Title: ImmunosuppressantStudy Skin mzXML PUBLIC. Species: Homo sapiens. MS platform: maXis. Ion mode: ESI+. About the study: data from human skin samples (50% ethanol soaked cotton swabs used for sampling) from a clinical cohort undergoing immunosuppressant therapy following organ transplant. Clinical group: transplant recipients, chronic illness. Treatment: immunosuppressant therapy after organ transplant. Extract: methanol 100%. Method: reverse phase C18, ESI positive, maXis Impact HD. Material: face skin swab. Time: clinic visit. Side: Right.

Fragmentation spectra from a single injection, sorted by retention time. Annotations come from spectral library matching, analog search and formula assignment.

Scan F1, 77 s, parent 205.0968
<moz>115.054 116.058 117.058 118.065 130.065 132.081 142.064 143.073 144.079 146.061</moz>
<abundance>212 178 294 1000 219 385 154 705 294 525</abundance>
<assignment>"C9H7+" "" "C8H7N+•" "C8H8N+ (piece *c1c[nH]c2ccccc12)" "C9H8N+ indolylmethyl (quinolinium)" "C9H10N+ (piece *Cc1c[nH]c2ccccc12)" "C10H8N+" "C10H9N+•" "" "C9H8NO+"</assignment>
ID: Putatively Tryptophan (C11H12N2O2, [M+H]+): NC(Cc1c[nH]c2ccccc12)C(=O)O A positional isomer or stereoisomer could give the same spectrum. Belongs to Organoheterocyclic compounds / Indoles and derivatives.

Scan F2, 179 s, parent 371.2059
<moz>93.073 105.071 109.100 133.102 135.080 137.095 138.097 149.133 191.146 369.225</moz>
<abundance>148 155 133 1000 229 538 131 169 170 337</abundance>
<assignment>"" "C8H9+" "C8H13+" "C10H13+" "C9H11O+" "C9H13O+" "" "C11H17+" "" ""</assignment>
ID: Ion formula C19H31O7+; adduct and structure open.

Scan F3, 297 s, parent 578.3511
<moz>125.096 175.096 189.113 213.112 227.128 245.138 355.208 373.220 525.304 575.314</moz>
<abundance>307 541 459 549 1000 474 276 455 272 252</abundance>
<assignment>"C8H13O+" "C8H15O4+" "C9H17O4+" "C11H17O4+" "C12H19O4+" "C12H21O5+" "" "" "C28H45O9+" ""</assignment>
ID: Ion formula C28H52NO11+; adduct and structure open. Class: Glycerolipids.

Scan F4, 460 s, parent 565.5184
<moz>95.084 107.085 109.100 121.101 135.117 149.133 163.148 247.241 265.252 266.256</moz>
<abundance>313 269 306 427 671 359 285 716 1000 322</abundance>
<assignment>"" "C8H11+" "C8H13+" "C9H13+" "C10H15+" "C11H17+" "C12H19+" "C18H31+" "C18H33O+" ""</assignment>
ID: Ion formula C36H69O4+; adduct and structure open. Class: Fatty Acyls.

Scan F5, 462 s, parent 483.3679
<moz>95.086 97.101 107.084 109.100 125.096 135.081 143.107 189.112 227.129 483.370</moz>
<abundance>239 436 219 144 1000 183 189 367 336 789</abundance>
<assignment>"C7H11+" "C7H13+" "" "" "C8H13O+" "C9H11O+" "C8H15O2+" "C9H17O4+" "C12H19O4+" "precursor"</assignment>
ID: Ion formula C28H51O6+; adduct and structure open. May be an in-source fragment.

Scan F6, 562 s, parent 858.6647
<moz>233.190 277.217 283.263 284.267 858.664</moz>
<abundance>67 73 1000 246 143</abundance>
<assignment>"C16H25O+" "C18H29O2+" "C18H35O2+" "" "precursor"</assignment>
ID: Likely formula C48H88O11 ([M+NH4]+, ion C48H92NO11+). Class: Benzene and substituted derivatives.
Structure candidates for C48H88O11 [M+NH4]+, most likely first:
- CCCCCCCCCCCCCCCC(=O)OCCOCCOCCOCCOCCOCCOCCOCCOCCOc1ccc(CCCCCCCC)cc1 (43%)
- CCCCCCCCCCCCCCCC(=O)OCCOCCOCCOCCOCCOCCOCCOCCOCCOc1ccc(C(C)(C)CC(C)(C)C)cc1 (in silico) (3%)
- none of these (54%)
